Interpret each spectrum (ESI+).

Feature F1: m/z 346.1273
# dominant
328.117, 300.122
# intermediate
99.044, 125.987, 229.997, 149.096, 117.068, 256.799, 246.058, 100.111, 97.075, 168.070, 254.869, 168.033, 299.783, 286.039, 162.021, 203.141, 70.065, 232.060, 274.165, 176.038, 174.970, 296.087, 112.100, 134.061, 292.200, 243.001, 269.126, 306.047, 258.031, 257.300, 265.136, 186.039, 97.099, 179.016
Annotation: Composition C18H20NO6+; not identified further.

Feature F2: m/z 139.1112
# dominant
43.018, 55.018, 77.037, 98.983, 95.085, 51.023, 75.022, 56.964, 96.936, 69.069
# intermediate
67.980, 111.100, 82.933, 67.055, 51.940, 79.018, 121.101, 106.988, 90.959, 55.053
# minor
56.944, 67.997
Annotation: Composition C9H15O+; not identified further.
Structure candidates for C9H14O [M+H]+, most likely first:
  Trans,cis-2,6-Nonadienal, CCC=CCCC=CC=O: 0.39
  5,7-Nonadienal, CC=CC=CCCCC=O: 0.08
  nona-4,6-dienal, CCC=CC=CCCC=O: 0.05
  none of these: 0.48

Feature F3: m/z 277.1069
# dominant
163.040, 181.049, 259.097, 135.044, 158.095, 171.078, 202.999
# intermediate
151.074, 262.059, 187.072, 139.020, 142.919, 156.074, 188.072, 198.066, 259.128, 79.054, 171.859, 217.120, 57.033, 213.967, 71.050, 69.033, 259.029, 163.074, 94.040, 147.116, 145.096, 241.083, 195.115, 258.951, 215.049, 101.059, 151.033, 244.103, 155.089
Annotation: Composition C15H17O5+; not identified further.

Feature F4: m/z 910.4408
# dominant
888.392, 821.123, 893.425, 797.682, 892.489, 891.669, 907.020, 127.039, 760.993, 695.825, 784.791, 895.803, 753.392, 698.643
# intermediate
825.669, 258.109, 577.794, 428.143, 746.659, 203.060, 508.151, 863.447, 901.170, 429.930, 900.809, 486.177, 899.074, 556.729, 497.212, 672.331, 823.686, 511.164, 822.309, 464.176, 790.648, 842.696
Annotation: No annotation.

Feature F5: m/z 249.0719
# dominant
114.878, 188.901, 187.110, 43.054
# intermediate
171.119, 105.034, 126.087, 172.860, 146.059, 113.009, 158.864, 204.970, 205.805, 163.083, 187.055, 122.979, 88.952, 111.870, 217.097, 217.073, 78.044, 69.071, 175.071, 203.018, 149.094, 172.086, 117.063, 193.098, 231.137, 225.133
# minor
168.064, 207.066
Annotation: Unassigned.

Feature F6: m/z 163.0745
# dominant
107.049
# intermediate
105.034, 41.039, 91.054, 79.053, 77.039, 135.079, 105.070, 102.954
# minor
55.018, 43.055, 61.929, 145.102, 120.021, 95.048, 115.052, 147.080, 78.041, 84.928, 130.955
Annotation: Composition C10H11O2+; not identified further.

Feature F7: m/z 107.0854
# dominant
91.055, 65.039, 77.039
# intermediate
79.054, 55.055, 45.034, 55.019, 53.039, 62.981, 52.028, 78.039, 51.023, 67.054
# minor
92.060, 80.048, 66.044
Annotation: Composition C8H11+; not identified further.

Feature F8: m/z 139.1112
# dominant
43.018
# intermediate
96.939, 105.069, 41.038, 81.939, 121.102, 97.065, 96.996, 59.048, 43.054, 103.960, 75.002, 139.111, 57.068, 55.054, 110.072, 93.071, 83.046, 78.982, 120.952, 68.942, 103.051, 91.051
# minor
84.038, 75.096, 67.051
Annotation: Composition C9H15O+; not identified further.
Structure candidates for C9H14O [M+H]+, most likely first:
  Trans,cis-2,6-Nonadienal, CCC=CCCC=CC=O: 0.23
  Phorone, CC(C)=CC(=O)C=C(C)C: 0.20
  CC(C)C1C=CC(=O)CC1: 0.14
  2,4-Nonadienal, CCCCC=CC=CC=O: 0.08
  2-pentylfuran, CCCCCc1ccco1: 0.04
  none of these: 0.31

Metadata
Source: Homo sapiens
Mass spectrometer: 6545 Q-TOF LC/MS
Study: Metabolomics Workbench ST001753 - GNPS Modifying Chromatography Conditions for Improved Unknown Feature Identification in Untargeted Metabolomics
